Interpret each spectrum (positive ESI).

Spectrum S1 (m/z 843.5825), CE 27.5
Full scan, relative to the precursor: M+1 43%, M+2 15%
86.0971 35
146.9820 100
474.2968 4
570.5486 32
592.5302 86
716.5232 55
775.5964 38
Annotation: Unknown. Eluted at 10.9 min.

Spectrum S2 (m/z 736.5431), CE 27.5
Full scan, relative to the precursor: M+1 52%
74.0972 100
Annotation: Unknown. Eluted at 11.0 min.

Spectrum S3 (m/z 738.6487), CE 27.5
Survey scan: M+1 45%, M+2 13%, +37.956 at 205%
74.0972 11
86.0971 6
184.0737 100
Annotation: Unassigned. Eluted at 11.0 min.

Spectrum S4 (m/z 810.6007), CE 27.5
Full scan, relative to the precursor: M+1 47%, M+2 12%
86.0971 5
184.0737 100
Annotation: [M+H]+ of PC 38:4, C46H84NO8P (rule-based lipid annotation). Eluted at 11.0 min.
Peak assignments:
  86.0971 C5H12N+
  184.0737 C5H15NO4P+

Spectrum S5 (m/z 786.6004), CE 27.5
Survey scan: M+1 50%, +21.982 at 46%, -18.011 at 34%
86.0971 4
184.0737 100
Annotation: Lipid: PC 36:2 (C44H84NO8P, [M+H]+). Eluted at 11.0 min.
Peak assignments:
  86.0971 C5H12N+
  184.0737 C5H15NO4P+

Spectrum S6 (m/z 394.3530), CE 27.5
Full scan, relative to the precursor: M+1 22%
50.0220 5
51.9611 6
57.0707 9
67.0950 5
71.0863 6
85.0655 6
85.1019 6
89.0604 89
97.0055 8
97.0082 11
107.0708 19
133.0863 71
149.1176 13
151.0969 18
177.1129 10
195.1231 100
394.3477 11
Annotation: C21H48NO5+; most likely C21H44O5 as [M+NH4]+. No structure assigned. Eluted at 11.0 min.
Peak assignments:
  57.0707 C4H9+
  71.0863 C5H11+
  85.0655 C5H9O+
  85.1019 C6H13+
  107.0708 C4H11O3+
  149.1176 C7H17O3+
  151.0969 C6H15O4+
  195.1231 C8H19O5+
Structure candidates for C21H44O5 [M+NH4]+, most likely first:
  13% 2-[2-[2-(2-tridecoxyethoxy)ethoxy]ethoxy]ethanol, CCCCCCCCCCCCCOCCOCCOCCOCCO
  6% 2-[2-[2-(2-tridecan-7-yloxyethoxy)ethoxy]ethoxy]ethanol, CCCCCCC(CCCCCC)OCCOCCOCCOCCO
  4% CCCCCCCCCCCC(C)OCCOCCOCCOCCO (in silico)
  77% none of these

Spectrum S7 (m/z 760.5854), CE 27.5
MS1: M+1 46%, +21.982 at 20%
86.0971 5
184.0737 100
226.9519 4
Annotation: Fragments are those of a phosphatidylcholine. Mass fits PC 34:1, C42H82NO8P, as [M+H]+. Eluted at 11.1 min.
Peak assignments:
  86.0971 C5H12N+
  184.0737 C5H15NO4P+

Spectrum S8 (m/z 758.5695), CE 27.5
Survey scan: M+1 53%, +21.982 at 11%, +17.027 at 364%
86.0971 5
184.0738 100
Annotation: [M+H]+ of PC 34:2, C42H80NO8P. Eluted at 11.1 min.
Peak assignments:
  86.0971 C5H12N+
  184.0738 C5H15NO4P+

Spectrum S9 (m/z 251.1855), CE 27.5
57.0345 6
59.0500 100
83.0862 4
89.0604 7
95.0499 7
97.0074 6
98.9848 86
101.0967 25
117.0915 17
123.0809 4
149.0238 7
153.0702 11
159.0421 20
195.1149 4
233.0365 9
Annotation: C12H27O5+; most likely C12H26O5 as [M+H]+. No structure assigned. Class: Organooxygen compounds. Eluted at 11.1 min.
Peak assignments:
  57.0345 C3H5O+
  59.0500 C3H7O+
  83.0862 C6H11+
  89.0604 C4H9O2+
  95.0499 C6H7O+
  101.0967 C6H13O+
  117.0915 C6H13O2+
  123.0809 C8H11O+
Structure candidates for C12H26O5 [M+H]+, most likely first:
  31% Tetrapropylene glycol, CC(O)COC(C)COC(C)COC(C)CO
  6% 1-[2-[2-(2-hydroxypropoxy)propoxy]propoxy]propan-2-ol, CC(O)COCC(C)OCC(C)OCC(C)O
  5% 3-[3-[3-(3-hydroxypropoxy)propoxy]propoxy]propan-1-ol, OCCCOCCCOCCCOCCCO
  3% CC(O)COC(C)COCC(C)OCC(C)O
  55% none of these

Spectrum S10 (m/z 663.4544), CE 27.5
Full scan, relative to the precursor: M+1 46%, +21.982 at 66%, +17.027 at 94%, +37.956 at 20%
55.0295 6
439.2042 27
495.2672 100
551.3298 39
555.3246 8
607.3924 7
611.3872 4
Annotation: [M+H]+, C42H63O4P, CC(C)(C)c1ccc(OP(=O)(Oc2ccc(C(C)(C)C)cc2C(C)(C)C)Oc2ccc(C(C)(C)C)cc2C(C)(C)C)c(C(C)(C)C)c1, Tris(2,4-di-tert-butylphenyl)phosphate [level 2]. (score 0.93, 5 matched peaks). Eluted at 11.1 min.
Peak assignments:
  439.2042 C26H32O4P+
  495.2672 C30H40O4P+
  551.3298 C34H48O4P+
  607.3924 C38H56O4P+ (C4H8 lost)

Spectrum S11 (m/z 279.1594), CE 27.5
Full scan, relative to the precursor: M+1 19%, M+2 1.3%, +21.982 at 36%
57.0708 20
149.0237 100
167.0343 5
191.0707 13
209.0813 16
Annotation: C16H23O4+; most likely C16H22O4 as [M+H]+. No structure assigned. Class: Benzene and substituted derivatives. Eluted at 11.1 min.
Peak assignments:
  57.0708 C4H9+
  149.0237 C8H5O3+
  167.0343 C8H7O4+
  191.0707 C11H11O3+ (C5H12O lost)
  209.0813 C11H13O4+ (C5H10 lost)
Structure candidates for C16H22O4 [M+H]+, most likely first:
  6% 2-O-pentan-2-yl 1-O-propyl benzene-1,2-dicarboxylate, CCCOC(=O)c1ccccc1C(=O)OC(C)CCC
  4% Dibutyl phthalate, CCCCOC(=O)c1ccccc1C(=O)OCCCC
  3% Diisobutyl phthalate, CC(C)COC(=O)c1ccccc1C(=O)OCC(C)C
  87% none of these

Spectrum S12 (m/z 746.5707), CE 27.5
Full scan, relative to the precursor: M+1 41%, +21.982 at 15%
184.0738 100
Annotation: C41H81NO8P+; most likely C41H80NO8P as [M+H]+. No structure assigned. Class: Glycerophospholipids. Eluted at 11.1 min.
Peak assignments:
  184.0738 C5H15NO4P+

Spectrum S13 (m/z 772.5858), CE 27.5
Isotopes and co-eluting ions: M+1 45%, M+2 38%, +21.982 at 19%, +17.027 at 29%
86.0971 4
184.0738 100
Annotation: Ion formula C43H83NO8P+; adduct and structure open. Class: Glycerophospholipids. Eluted at 11.1 min.
Peak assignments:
  86.0971 C5H12N+
  184.0738 C5H15NO4P+

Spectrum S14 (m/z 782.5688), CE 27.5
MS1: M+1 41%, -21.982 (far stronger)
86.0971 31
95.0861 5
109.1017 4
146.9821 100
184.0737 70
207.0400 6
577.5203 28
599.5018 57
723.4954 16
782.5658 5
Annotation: [M+Na]+ of PC 34:1, C42H82NO8P. Eluted at 11.1 min.
Peak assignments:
  86.0971 C5H12N+
  95.0861 C7H11+
  109.1017 C8H13+
  146.9821 C2H5NaO4P+
  207.0400 C5H13NaO5P+
  577.5203 C37H69O4+
  599.5018 C37H68NaO4+
  723.4954 C39H73NaO8P+ (C3H9N lost)
  782.5658 C42H82NNaO8P+ precursor

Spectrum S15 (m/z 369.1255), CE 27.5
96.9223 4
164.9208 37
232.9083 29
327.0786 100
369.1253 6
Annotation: C21H22O4P+; most likely C21H21O4P as [M+H]+. No structure assigned. Class: Organic phosphoric acids and derivatives. Eluted at 11.2 min.
Peak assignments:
  327.0786 C18H16O4P+ (C3H6 lost)
  369.1253 C21H22O4P+ precursor
Structure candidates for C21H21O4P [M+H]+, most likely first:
  24% 2-Isopropylphenyl diphenyl phosphate, CC(C)c1ccccc1OP(=O)(Oc1ccccc1)Oc1ccccc1
  7% diphenyl (4-propan-2-ylphenyl) phosphate, CC(C)c1ccc(OP(=O)(Oc2ccccc2)Oc2ccccc2)cc1
  69% none of these

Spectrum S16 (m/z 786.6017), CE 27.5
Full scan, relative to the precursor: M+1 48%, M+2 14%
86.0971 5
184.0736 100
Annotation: Ion formula C44H85NO8P+; adduct and structure open. Class: Glycerophospholipids. Eluted at 11.2 min.
Peak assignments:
  86.0971 C5H12N+
  184.0736 C5H15NO4P+

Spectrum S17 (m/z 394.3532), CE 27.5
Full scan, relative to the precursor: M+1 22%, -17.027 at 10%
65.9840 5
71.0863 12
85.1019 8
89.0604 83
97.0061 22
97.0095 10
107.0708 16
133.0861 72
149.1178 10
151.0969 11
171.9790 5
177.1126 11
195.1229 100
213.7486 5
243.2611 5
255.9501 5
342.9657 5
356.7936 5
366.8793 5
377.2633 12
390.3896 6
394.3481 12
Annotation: C21H48NO5+; most likely C21H44O5 as [M+NH4]+. No structure assigned. Class: Organooxygen compounds. Eluted at 11.2 min.
Peak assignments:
  71.0863 C5H11+
  85.1019 C6H13+
  107.0708 C4H11O3+
  149.1178 C7H17O3+
  151.0969 C6H15O4+
  195.1229 C8H19O5+
Structure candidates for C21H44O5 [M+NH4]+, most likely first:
  13% 2-[2-[2-(2-tridecoxyethoxy)ethoxy]ethoxy]ethanol, CCCCCCCCCCCCCOCCOCCOCCOCCO
  6% 2-[2-[2-(2-tridecan-7-yloxyethoxy)ethoxy]ethoxy]ethanol, CCCCCCC(CCCCCC)OCCOCCOCCOCCO
  4% CCCCCCCCCCCC(C)OCCOCCOCCOCCO (in silico)
  77% none of these

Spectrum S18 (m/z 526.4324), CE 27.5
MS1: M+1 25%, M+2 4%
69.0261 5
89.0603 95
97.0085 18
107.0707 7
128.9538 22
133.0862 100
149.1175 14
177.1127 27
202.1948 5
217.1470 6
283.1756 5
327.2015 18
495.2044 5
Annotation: C27H60NO8+; most likely C27H56O8 as [M+NH4]+. No structure assigned. Eluted at 11.2 min.
Peak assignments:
  107.0707 C4H11O3+
  149.1175 C7H17O3+
  283.1756 C12H27O7+
  327.2015 C14H31O8+
Structure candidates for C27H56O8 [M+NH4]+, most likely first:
  27% CCCCCCCCCCCCCOCCOCCOCCOCCOCCOCCOCCO
  7% CC(C)CCCCCCCCCCOCCOCCOCCOCCOCCOCCOCCO
  4% CCCCCCCCCCCC(C)OCCOCCOCCOCCOCCOCCOCCO (in silico)
  62% none of these

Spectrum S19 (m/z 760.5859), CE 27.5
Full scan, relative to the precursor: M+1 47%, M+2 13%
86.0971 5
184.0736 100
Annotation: C42H83NO8P+; most likely C42H82NO8P as [M+H]+. No structure assigned. Class: Glycerophospholipids. Eluted at 11.2 min.
Peak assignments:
  86.0971 C5H12N+
  184.0736 C5H15NO4P+

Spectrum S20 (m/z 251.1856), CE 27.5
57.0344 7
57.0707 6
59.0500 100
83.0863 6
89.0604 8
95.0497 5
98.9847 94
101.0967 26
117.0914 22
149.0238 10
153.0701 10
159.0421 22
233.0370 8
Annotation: C12H27O5+; most likely C12H26O5 as [M+H]+. No structure assigned. Eluted at 11.2 min.
Peak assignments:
  57.0344 C3H5O+
  57.0707 C4H9+
  59.0500 C3H7O+
  83.0863 C6H11+
  89.0604 C4H9O2+
  95.0497 C6H7O+
  101.0967 C6H13O+
  117.0914 C6H13O2+
Structure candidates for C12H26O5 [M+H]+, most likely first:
  31% Tetrapropylene glycol, CC(O)COC(C)COC(C)COC(C)CO
  6% 1-[2-[2-(2-hydroxypropoxy)propoxy]propoxy]propan-2-ol, CC(O)COCC(C)OCC(C)OCC(C)O
  5% 3-[3-[3-(3-hydroxypropoxy)propoxy]propoxy]propan-1-ol, OCCCOCCCOCCCOCCCO
  3% CC(O)COC(C)COCC(C)OCC(C)O
  55% none of these

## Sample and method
Species: Homo sapiens
Mass spectrometer: Thermo Q Exactive Orbitrap
Study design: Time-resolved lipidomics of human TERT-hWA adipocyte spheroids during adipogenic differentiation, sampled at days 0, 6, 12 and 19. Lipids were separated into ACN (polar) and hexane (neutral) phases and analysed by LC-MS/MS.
Sample: extract: ACN phase; time: day 0; treatment: adipogenic differentiation cocktail; strain: TERT-hWA; material: Adipocyte spheroids; method: ACN phase; reversed phase C18; positive mode
Project: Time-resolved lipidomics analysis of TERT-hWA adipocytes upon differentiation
